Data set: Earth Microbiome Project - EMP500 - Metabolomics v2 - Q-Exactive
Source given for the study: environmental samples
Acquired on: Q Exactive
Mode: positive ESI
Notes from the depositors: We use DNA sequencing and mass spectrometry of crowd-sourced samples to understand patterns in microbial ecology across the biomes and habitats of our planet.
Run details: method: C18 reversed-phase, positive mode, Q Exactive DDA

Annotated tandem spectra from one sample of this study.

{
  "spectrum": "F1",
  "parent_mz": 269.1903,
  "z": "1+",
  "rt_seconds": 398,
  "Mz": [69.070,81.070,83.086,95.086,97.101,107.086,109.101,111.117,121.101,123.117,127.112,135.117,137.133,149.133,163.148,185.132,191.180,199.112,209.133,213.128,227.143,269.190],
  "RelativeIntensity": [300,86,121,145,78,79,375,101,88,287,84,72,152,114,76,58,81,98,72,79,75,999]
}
Best ion formula, uncertain: C19H25O+. Estimated probability 0.86.
Peaks: 69.070 = C5H9+ | 81.070 = C6H9+ | 83.086 = C6H11+ | 95.086 = C7H11+ | 97.101 = C7H13+ | 107.086 = C8H11+ | 109.101 = C8H13+ | 111.117 = C8H15+ | 121.101 = C9H13+ | 123.117 = C9H15+ | 127.112 = C8H15O+ | 135.117 = C10H15+ | 137.133 = C10H17+ | 149.133 = C11H17+ | 163.148 = C12H19+ | 185.132 = C14H17+ | 199.112 = C14H15O+ | 209.133 = C16H17+ | 213.128 = C15H17O+ | 227.143 = C16H19O+ | 269.190 = C19H25O+ precursor

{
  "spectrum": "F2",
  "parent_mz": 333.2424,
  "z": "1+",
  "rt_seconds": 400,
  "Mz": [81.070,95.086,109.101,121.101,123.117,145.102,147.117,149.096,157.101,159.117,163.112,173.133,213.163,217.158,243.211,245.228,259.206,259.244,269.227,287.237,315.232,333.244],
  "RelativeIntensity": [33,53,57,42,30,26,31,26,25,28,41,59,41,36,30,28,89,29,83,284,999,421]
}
Ion C21H33O3+, likely [M+H]+ of C21H32O3; structure open. Estimated probability 0.86.
Peaks: 95.086 = C7H11+ | 109.101 = C8H13+ | 121.101 = C9H13+ | 163.112 = C11H15O+ | 173.133 = C13H17+ | 213.163 = C16H21+ | 259.206 = C18H27O+ | 269.227 = C20H29+ | 287.237 = C20H31O+ | 315.232 = C21H31O2+ | 333.244 = C21H33O3+ precursor

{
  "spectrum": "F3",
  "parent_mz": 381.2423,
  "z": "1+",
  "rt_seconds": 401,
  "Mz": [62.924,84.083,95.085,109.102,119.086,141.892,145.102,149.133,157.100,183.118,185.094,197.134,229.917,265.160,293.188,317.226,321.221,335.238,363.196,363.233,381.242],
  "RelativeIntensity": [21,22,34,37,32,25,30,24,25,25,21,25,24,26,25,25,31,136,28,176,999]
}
The ion is C25H33O3+. Estimated probability 0.99.
Peaks: 95.085 = C7H11+ | 109.102 = C8H13+ | 119.086 = C9H11+ | 145.102 = C11H13+ | 149.133 = C11H17+ | 183.118 = C14H15+ | 265.160 = C19H21O+ | 317.226 = C24H29+ | 321.221 = C23H29O+ | 335.238 = C24H31O+ | 363.233 = C25H31O2+ | 381.242 = C25H33O3+ precursor

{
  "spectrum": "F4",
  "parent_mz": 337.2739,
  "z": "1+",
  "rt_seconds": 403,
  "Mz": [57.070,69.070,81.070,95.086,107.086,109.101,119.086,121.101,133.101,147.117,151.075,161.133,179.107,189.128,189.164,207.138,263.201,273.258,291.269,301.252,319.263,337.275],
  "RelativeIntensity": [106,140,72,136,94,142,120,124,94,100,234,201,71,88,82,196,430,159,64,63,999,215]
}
Ion C21H37O3+, likely [M+H]+ of C21H36O3; structure open. Estimated probability 0.77.
Peaks: 57.070 = C4H9+ | 69.070 = C5H9+ | 81.070 = C6H9+ | 95.086 = C7H11+ | 107.086 = C8H11+ | 109.101 = C8H13+ | 119.086 = C9H11+ | 121.101 = C9H13+ | 133.101 = C10H13+ | 147.117 = C11H15+ | 151.075 = C9H11O2+ | 161.133 = C12H17+ | 179.107 = C11H15O2+ | 189.164 = C14H21+ | 207.138 = C13H19O2+ | 263.201 = C17H27O2+ | 273.258 = C20H33+ | 291.269 = C20H35O+ | 301.252 = C21H33O+ | 319.263 = C21H35O2+ | 337.275 = C21H37O3+ precursor

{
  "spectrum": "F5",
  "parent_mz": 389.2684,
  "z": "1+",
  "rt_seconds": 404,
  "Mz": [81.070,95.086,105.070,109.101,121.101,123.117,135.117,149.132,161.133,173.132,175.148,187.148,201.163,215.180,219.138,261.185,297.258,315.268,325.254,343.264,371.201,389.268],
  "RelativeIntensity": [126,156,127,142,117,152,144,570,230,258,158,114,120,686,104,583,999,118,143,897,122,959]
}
The ion is C24H37O4+. Estimated probability 1.00.
Peaks: 81.070 = C6H9+ | 95.086 = C7H11+ | 105.070 = C8H9+ | 109.101 = C8H13+ | 121.101 = C9H13+ | 123.117 = C9H15+ | 135.117 = C10H15+ | 149.132 = C11H17+ | 161.133 = C12H17+ | 173.132 = C13H17+ | 175.148 = C13H19+ | 187.148 = C14H19+ | 201.163 = C15H21+ | 215.180 = C16H23+ | 219.138 = C14H19O2+ | 261.185 = C17H25O2+ | 297.258 = C22H33+ | 315.268 = C22H35O+ | 325.254 = C23H33O+ | 343.264 = C23H35O2+ | 389.268 = C24H37O4+ precursor

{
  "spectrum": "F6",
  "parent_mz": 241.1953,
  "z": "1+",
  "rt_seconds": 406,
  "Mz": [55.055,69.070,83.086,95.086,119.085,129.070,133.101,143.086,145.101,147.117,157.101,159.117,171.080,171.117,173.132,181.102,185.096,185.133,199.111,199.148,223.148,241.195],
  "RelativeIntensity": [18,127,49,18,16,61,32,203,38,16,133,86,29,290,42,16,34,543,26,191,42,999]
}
The ion is C18H25+. Estimated probability 1.00.
Peaks: 69.070 = C5H9+ | 83.086 = C6H11+ | 129.070 = C10H9+ | 133.101 = C10H13+ | 143.086 = C11H11+ | 145.101 = C11H13+ | 157.101 = C12H13+ | 159.117 = C12H15+ | 171.117 = C13H15+ | 173.132 = C13H17+ | 185.133 = C14H17+ | 199.148 = C15H19+ | 241.195 = C18H25+ precursor

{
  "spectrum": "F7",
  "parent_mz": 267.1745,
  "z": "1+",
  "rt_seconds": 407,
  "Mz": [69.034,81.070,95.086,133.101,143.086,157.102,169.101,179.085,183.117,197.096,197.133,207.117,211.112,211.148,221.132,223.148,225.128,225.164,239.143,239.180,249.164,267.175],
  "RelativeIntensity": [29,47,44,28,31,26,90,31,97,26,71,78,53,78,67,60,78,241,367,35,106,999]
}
The ion is C19H23O+. Estimated probability 0.97.
Peaks: 69.034 = C4H5O+ | 81.070 = C6H9+ | 95.086 = C7H11+ | 133.101 = C10H13+ | 143.086 = C11H11+ | 157.102 = C12H13+ | 169.101 = C13H13+ | 179.085 = C14H11+ | 183.117 = C14H15+ | 197.096 = C14H13O+ | 197.133 = C15H17+ | 207.117 = C16H15+ | 211.112 = C15H15O+ | 211.148 = C16H19+ | 221.132 = C17H17+ | 223.148 = C17H19+ | 225.128 = C16H17O+ | 225.164 = C17H21+ | 239.143 = C17H19O+ | 239.180 = C18H23+ | 249.164 = C19H21+ | 267.175 = C19H23O+ precursor

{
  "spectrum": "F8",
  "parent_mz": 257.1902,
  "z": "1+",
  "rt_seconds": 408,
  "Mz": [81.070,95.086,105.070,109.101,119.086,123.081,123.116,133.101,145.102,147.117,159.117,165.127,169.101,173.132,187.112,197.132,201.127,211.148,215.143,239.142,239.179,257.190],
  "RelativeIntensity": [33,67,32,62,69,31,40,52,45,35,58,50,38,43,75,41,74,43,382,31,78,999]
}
The ion is C18H25O+. Estimated probability 1.00.
Peaks: 81.070 = C6H9+ | 95.086 = C7H11+ | 105.070 = C8H9+ | 109.101 = C8H13+ | 119.086 = C9H11+ | 123.081 = C8H11O+ | 123.116 = C9H15+ | 133.101 = C10H13+ | 145.102 = C11H13+ | 147.117 = C11H15+ | 159.117 = C12H15+ | 165.127 = C11H17O+ | 169.101 = C13H13+ | 173.132 = C13H17+ | 187.112 = C13H15O+ | 197.132 = C15H17+ | 201.127 = C14H17O+ | 211.148 = C16H19+ | 215.143 = C15H19O+ | 239.179 = C18H23+ | 257.190 = C18H25O+ precursor

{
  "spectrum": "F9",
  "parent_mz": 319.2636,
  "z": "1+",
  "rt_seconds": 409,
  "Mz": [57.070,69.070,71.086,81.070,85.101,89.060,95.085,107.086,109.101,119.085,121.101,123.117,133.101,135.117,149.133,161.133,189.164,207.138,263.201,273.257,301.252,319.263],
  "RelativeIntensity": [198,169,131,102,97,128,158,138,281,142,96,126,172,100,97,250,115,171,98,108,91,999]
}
The ion is C21H35O2+. Estimated probability 1.00.
Peaks: 57.070 = C4H9+ | 69.070 = C5H9+ | 71.086 = C5H11+ | 81.070 = C6H9+ | 85.101 = C6H13+ | 95.085 = C7H11+ | 107.086 = C8H11+ | 109.101 = C8H13+ | 119.085 = C9H11+ | 121.101 = C9H13+ | 123.117 = C9H15+ | 133.101 = C10H13+ | 135.117 = C10H15+ | 149.133 = C11H17+ | 161.133 = C12H17+ | 189.164 = C14H21+ | 207.138 = C13H19O2+ | 263.201 = C17H27O2+ | 273.257 = C20H33+ | 301.252 = C21H33O+ | 319.263 = C21H35O2+ precursor

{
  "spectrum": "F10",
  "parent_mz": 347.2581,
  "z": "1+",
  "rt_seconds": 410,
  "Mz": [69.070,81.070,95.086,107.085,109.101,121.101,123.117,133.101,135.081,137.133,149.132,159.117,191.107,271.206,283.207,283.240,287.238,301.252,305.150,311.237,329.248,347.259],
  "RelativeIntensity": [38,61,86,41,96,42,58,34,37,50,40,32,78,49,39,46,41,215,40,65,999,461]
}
The ion is C22H35O3+. Estimated probability 1.00.
Peaks: 81.070 = C6H9+ | 95.086 = C7H11+ | 107.085 = C8H11+ | 109.101 = C8H13+ | 121.101 = C9H13+ | 123.117 = C9H15+ | 137.133 = C10H17+ | 149.132 = C11H17+ | 191.107 = C12H15O2+ | 271.206 = C19H27O+ | 287.238 = C20H31O+ | 301.252 = C21H33O+ | 311.237 = C22H31O+ | 329.248 = C22H33O2+ | 347.259 = C22H35O3+ precursor

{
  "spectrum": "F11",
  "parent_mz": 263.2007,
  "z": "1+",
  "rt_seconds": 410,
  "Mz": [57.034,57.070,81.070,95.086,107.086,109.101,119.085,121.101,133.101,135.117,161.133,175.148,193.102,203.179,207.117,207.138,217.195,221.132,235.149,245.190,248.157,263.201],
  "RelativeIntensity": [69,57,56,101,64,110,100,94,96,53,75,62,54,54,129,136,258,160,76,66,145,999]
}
The ion is C17H27O2+. Estimated probability 0.99.
Peaks: 57.034 = C3H5O+ | 57.070 = C4H9+ | 81.070 = C6H9+ | 95.086 = C7H11+ | 107.086 = C8H11+ | 109.101 = C8H13+ | 119.085 = C9H11+ | 121.101 = C9H13+ | 133.101 = C10H13+ | 135.117 = C10H15+ | 161.133 = C12H17+ | 175.148 = C13H19+ | 203.179 = C15H23+ | 207.138 = C13H19O2+ | 217.195 = C16H25+ | 245.190 = C17H25O+ | 263.201 = C17H27O2+ precursor

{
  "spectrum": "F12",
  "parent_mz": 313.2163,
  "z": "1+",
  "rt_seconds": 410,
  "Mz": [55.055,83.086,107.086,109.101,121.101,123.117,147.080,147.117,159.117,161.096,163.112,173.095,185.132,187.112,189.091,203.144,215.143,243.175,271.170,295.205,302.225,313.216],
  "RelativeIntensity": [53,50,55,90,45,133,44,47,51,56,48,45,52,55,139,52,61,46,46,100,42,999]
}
The ion is C21H29O2+. Estimated probability 0.99.
Peaks: 55.055 = C4H7+ | 83.086 = C6H11+ | 107.086 = C8H11+ | 109.101 = C8H13+ | 121.101 = C9H13+ | 123.117 = C9H15+ | 147.080 = C10H11O+ | 147.117 = C11H15+ | 159.117 = C12H15+ | 161.096 = C11H13O+ | 163.112 = C11H15O+ | 173.095 = C12H13O+ | 185.132 = C14H17+ | 187.112 = C13H15O+ | 189.091 = C12H13O2+ | 203.144 = C14H19O+ | 215.143 = C15H19O+ | 243.175 = C17H23O+ | 271.170 = C18H23O2+ | 313.216 = C21H29O2+ precursor

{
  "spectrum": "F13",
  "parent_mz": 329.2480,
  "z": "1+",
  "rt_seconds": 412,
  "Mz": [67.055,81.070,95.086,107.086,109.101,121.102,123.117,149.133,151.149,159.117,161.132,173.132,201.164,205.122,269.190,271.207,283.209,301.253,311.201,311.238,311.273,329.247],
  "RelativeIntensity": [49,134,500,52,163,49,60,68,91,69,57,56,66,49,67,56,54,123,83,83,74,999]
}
The ion is C22H33O2+. Estimated probability 1.00. Co-elutes with F10, which gives this ion as a fragment: possibly formed in the source.
Peaks: 67.055 = C5H7+ | 81.070 = C6H9+ | 95.086 = C7H11+ | 107.086 = C8H11+ | 109.101 = C8H13+ | 121.102 = C9H13+ | 123.117 = C9H15+ | 149.133 = C11H17+ | 151.149 = C11H19+ | 159.117 = C12H15+ | 161.132 = C12H17+ | 173.132 = C13H17+ | 201.164 = C15H21+ | 205.122 = C13H17O2+ | 269.190 = C19H25O+ | 271.207 = C19H27O+ | 301.253 = C21H33O+ | 311.238 = C22H31O+ | 329.247 = C22H33O2+ precursor

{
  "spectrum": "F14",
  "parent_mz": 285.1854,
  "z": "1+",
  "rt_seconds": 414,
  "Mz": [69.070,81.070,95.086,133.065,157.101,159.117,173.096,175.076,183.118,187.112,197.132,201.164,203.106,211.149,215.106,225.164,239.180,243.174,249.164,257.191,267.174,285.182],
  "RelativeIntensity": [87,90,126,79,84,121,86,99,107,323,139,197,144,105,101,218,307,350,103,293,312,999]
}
Not annotated.

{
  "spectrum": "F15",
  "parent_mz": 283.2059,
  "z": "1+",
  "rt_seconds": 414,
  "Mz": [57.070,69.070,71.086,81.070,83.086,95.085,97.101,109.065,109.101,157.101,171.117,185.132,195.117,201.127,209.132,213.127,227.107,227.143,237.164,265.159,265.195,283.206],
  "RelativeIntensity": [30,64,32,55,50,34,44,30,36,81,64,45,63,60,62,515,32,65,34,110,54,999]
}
The ion is C20H27O+. Estimated probability 1.00.
Peaks: 57.070 = C4H9+ | 69.070 = C5H9+ | 71.086 = C5H11+ | 81.070 = C6H9+ | 83.086 = C6H11+ | 95.085 = C7H11+ | 97.101 = C7H13+ | 109.065 = C7H9O+ | 109.101 = C8H13+ | 157.101 = C12H13+ | 171.117 = C13H15+ | 185.132 = C14H17+ | 195.117 = C15H15+ | 201.127 = C14H17O+ | 209.132 = C16H17+ | 213.127 = C15H17O+ | 227.143 = C16H19O+ | 237.164 = C18H21+ | 265.195 = C20H25+ | 283.206 = C20H27O+ precursor

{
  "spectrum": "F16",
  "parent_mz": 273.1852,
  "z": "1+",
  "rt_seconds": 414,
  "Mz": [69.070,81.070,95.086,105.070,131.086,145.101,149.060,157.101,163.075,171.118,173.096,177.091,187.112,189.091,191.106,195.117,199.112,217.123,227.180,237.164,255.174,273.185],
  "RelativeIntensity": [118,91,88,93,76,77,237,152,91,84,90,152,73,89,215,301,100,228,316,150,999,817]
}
The ion is C18H25O2+. Estimated probability 0.99.
Peaks: 69.070 = C5H9+ | 81.070 = C6H9+ | 95.086 = C7H11+ | 105.070 = C8H9+ | 131.086 = C10H11+ | 145.101 = C11H13+ | 149.060 = C9H9O2+ | 157.101 = C12H13+ | 163.075 = C10H11O2+ | 171.118 = C13H15+ | 173.096 = C12H13O+ | 177.091 = C11H13O2+ | 187.112 = C13H15O+ | 189.091 = C12H13O2+ | 191.106 = C12H15O2+ | 195.117 = C15H15+ | 199.112 = C14H15O+ | 217.123 = C14H17O2+ | 227.180 = C17H23+ | 237.164 = C18H21+ | 255.174 = C18H23O+ | 273.185 = C18H25O2+ precursor

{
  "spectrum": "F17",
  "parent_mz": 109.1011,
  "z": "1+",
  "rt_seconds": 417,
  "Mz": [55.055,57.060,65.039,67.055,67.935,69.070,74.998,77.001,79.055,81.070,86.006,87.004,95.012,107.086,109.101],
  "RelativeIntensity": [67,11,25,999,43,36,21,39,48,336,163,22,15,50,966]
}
The ion is C8H13+. Estimated probability 1.00.
Peaks: 55.055 = C4H7+ | 67.055 = C5H7+ | 79.055 = C6H7+ | 81.070 = C6H9+ | 109.101 = C8H13+ precursor

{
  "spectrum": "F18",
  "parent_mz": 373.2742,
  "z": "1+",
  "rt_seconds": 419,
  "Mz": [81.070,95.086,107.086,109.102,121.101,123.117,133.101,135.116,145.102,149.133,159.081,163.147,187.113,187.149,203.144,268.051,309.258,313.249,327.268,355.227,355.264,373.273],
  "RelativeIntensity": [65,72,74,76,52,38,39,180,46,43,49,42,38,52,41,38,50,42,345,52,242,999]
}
The ion is C24H37O3+. Estimated probability 0.98.
Peaks: 81.070 = C6H9+ | 95.086 = C7H11+ | 107.086 = C8H11+ | 109.102 = C8H13+ | 121.101 = C9H13+ | 123.117 = C9H15+ | 133.101 = C10H13+ | 135.116 = C10H15+ | 145.102 = C11H13+ | 149.133 = C11H17+ | 159.081 = C11H11O+ | 163.147 = C12H19+ | 187.149 = C14H19+ | 309.258 = C23H33+ | 327.268 = C23H35O+ | 355.264 = C24H35O2+ | 373.273 = C24H37O3+ precursor

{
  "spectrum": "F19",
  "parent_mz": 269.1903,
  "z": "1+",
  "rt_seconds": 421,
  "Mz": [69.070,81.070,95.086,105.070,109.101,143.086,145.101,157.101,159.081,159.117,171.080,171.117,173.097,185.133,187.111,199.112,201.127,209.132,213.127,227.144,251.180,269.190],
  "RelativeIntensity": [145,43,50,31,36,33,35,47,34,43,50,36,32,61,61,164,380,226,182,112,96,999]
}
The ion is C19H25O+. Estimated probability 1.00.
Peaks: 69.070 = C5H9+ | 81.070 = C6H9+ | 95.086 = C7H11+ | 105.070 = C8H9+ | 109.101 = C8H13+ | 143.086 = C11H11+ | 145.101 = C11H13+ | 157.101 = C12H13+ | 159.081 = C11H11O+ | 159.117 = C12H15+ | 171.080 = C12H11O+ | 171.117 = C13H15+ | 173.097 = C12H13O+ | 185.133 = C14H17+ | 187.111 = C13H15O+ | 199.112 = C14H15O+ | 201.127 = C14H17O+ | 209.132 = C16H17+ | 213.127 = C15H17O+ | 251.180 = C19H23+ | 269.190 = C19H25O+ precursor

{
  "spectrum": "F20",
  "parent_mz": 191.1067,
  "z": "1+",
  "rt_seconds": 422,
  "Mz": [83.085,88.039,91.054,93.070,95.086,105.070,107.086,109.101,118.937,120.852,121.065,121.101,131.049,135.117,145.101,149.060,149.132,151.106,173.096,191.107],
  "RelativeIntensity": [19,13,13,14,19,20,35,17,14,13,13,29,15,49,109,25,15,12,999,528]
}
The ion is C12H15O2+. Estimated probability 1.00.
Peaks: 135.117 = C10H15+ | 145.101 = C11H13+ | 173.096 = C12H13O+ | 191.107 = C12H15O2+ precursor

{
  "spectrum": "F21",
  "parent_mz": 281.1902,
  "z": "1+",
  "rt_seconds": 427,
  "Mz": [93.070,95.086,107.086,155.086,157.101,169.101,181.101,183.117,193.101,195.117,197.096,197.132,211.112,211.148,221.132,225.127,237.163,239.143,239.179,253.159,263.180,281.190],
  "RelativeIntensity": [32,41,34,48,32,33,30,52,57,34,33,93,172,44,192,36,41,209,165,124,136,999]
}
The ion is C20H25O+. Estimated probability 0.99.
Peaks: 93.070 = C7H9+ | 95.086 = C7H11+ | 107.086 = C8H11+ | 155.086 = C12H11+ | 157.101 = C12H13+ | 169.101 = C13H13+ | 181.101 = C14H13+ | 183.117 = C14H15+ | 193.101 = C15H13+ | 195.117 = C15H15+ | 197.096 = C14H13O+ | 197.132 = C15H17+ | 211.112 = C15H15O+ | 211.148 = C16H19+ | 221.132 = C17H17+ | 225.127 = C16H17O+ | 237.163 = C18H21+ | 239.143 = C17H19O+ | 239.179 = C18H23+ | 253.159 = C18H21O+ | 263.180 = C20H23+ | 281.190 = C20H25O+ precursor

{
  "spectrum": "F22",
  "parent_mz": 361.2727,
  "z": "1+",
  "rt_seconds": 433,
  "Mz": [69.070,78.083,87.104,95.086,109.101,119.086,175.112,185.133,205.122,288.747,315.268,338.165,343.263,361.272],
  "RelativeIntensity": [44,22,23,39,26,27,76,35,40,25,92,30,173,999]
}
Best ion formula, uncertain: C23H37O3+. Estimated probability 0.65.
Peaks: 69.070 = C5H9+ | 95.086 = C7H11+ | 109.101 = C8H13+ | 119.086 = C9H11+ | 175.112 = C12H15O+ | 185.133 = C14H17+ | 205.122 = C13H17O2+ | 315.268 = C22H35O+ | 343.263 = C23H35O2+ | 361.272 = C23H37O3+ precursor

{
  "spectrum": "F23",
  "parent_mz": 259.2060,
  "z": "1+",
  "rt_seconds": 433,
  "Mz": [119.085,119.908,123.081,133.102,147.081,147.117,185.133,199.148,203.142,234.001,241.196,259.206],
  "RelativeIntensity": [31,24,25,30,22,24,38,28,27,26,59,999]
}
The ion is C18H27O+. Estimated probability 0.98.
Peaks: 119.085 = C9H11+ | 123.081 = C8H11O+ | 133.102 = C10H13+ | 147.081 = C10H11O+ | 147.117 = C11H15+ | 185.133 = C14H17+ | 199.148 = C15H19+ | 203.142 = C14H19O+ | 241.196 = C18H25+ | 259.206 = C18H27O+ precursor

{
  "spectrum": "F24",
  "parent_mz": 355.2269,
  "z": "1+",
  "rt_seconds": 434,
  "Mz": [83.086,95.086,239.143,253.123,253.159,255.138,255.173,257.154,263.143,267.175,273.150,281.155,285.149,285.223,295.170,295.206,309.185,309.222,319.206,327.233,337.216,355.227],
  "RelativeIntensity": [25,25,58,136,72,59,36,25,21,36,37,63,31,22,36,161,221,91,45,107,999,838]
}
The ion is C23H31O3+. Estimated probability 1.00.
Peaks: 239.143 = C17H19O+ | 253.123 = C17H17O2+ | 253.159 = C18H21O+ | 255.138 = C17H19O2+ | 281.155 = C19H21O2+ | 295.206 = C21H27O+ | 309.185 = C21H25O2+ | 309.222 = C22H29O+ | 319.206 = C23H27O+ | 327.233 = C22H31O2+ | 337.216 = C23H29O2+ | 355.227 = C23H31O3+ precursor

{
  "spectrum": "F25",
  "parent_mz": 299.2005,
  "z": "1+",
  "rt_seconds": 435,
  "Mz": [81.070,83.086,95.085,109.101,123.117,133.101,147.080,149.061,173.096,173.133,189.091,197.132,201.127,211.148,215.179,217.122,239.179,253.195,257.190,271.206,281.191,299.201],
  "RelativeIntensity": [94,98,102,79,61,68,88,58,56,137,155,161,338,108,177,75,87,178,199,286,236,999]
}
The ion is C20H27O2+. Estimated probability 1.00.
Peaks: 81.070 = C6H9+ | 83.086 = C6H11+ | 95.085 = C7H11+ | 109.101 = C8H13+ | 123.117 = C9H15+ | 133.101 = C10H13+ | 147.080 = C10H11O+ | 173.096 = C12H13O+ | 173.133 = C13H17+ | 189.091 = C12H13O2+ | 197.132 = C15H17+ | 201.127 = C14H17O+ | 211.148 = C16H19+ | 215.179 = C16H23+ | 217.122 = C14H17O2+ | 239.179 = C18H23+ | 253.195 = C19H25+ | 257.190 = C18H25O+ | 271.206 = C19H27O+ | 281.191 = C20H25O+ | 299.201 = C20H27O2+ precursor
